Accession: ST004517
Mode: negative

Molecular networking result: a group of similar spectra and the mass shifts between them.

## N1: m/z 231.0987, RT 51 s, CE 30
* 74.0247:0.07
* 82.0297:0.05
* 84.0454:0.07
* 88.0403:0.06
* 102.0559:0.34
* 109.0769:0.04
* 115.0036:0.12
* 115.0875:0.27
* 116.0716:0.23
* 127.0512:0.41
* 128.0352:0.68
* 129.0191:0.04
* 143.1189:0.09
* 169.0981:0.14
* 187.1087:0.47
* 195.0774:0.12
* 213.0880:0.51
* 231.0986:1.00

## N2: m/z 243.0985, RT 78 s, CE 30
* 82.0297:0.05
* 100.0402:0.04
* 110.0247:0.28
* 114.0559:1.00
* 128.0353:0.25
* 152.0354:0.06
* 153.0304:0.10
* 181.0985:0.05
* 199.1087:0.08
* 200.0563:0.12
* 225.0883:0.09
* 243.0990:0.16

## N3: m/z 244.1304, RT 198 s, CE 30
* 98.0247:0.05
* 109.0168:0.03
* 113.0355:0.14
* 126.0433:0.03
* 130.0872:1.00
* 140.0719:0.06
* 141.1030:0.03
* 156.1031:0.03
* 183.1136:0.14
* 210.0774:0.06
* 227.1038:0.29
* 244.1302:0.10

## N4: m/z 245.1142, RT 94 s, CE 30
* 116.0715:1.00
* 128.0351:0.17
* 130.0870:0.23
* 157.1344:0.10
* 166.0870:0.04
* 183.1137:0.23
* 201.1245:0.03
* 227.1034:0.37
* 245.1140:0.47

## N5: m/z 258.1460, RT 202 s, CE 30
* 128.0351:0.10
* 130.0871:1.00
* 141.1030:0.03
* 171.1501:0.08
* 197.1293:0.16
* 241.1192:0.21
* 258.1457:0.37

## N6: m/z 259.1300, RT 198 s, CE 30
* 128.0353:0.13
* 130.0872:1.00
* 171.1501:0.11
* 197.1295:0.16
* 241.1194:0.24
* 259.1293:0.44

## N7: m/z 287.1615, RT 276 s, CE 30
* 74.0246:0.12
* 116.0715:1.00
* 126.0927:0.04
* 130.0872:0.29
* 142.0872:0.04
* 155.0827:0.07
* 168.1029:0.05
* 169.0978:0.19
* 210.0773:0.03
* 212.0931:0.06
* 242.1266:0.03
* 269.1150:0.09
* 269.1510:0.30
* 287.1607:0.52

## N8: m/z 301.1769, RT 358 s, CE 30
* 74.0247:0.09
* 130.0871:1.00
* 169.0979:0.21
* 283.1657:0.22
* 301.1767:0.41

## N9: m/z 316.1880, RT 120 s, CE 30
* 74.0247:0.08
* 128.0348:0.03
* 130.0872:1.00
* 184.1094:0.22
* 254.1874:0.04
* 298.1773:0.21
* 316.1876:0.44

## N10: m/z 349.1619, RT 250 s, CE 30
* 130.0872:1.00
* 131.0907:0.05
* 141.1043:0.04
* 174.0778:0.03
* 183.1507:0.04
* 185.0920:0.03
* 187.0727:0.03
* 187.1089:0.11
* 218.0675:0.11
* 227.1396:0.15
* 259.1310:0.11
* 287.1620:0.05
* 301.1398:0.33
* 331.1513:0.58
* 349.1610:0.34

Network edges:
N4 to N6: +14.0158, +CH2
N4 to N7: +42.0473, +C3H6
N1 to N4: +14.0155, +CH2
N5 to N6: +0.9840, +O -HN
N6 to N9: +57.0580, +C3H7N
N2 to N6: +16.0315, +CH4
N6 to N10: +90.0319, +C3H6O3
N7 to N8: +14.0153, +CH2
N3 to N5: +14.0156, +CH2

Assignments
N4: C10H18N2O5, [M-H]-: Val-Glu or an isomer (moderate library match). CC(C)C(N)C(=O)NC(CCC(=O)O)C(=O)O. Compound class: Carboxylic acids and derivatives.
N6: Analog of 2-(3-carboxypropanoylamino)-3-methylpentanoic acid (CCC(C)C(N=C(O)CCC(=O)O)C(=O)O); mass difference +29.0265, +CH3N. Likely C11H20N2O5, observed as [M-H]-. The link is tentative.
N7: Peaks explained: 269.1510 C13H21N2O4-, 169.0978 C8H13N2O2-, 155.0827 C7H11N2O2-, 130.0872 C6H12NO2-, 116.0715 C5H10NO2-, 74.0246 C2H4NO2-. C13H23N2O5-; most likely C13H24N2O5 as [M-H]-. No structure assigned. Class: Carboxylic acids and derivatives.
N1: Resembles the [M-H]- spectrum of Val-Glu (CC(C)C(N)C(=O)NC(CCC(=O)O)C(=O)O, m/z 245.1143); the precursor differs by -CH2. Formula C9H16N2O5, [M-H]-. Treat the relationship as a lead only.
N5: C11H20N3O4-; most likely C11H21N3O4 as [M-H]-. No structure assigned. Class: Carboxylic acids and derivatives.
N9: C14H26N3O5-; most likely C14H27N3O5 as [M-H]-. No structure assigned. Class: Carboxylic acids and derivatives.
N2: Composition C10H15N2O5-; not identified further. Class: Carboxylic acids and derivatives.
N10: Assigned ions: 331.1513 C14H23N2O7-, 301.1398 C13H21N2O6-, 130.0872 C6H12NO2-. C14H25N2O8-; most likely C14H26N2O8 as [M-H]-. No structure assigned. Class: Carboxylic acids and derivatives.
N8: C14H25N2O5-; most likely C14H26N2O5 as [M-H]-. No structure assigned. Class: Carboxylic acids and derivatives.
N3: C10H18N3O4-; most likely C10H19N3O4 as [M-H]-. No structure assigned. Class: Carboxylic acids and derivatives.
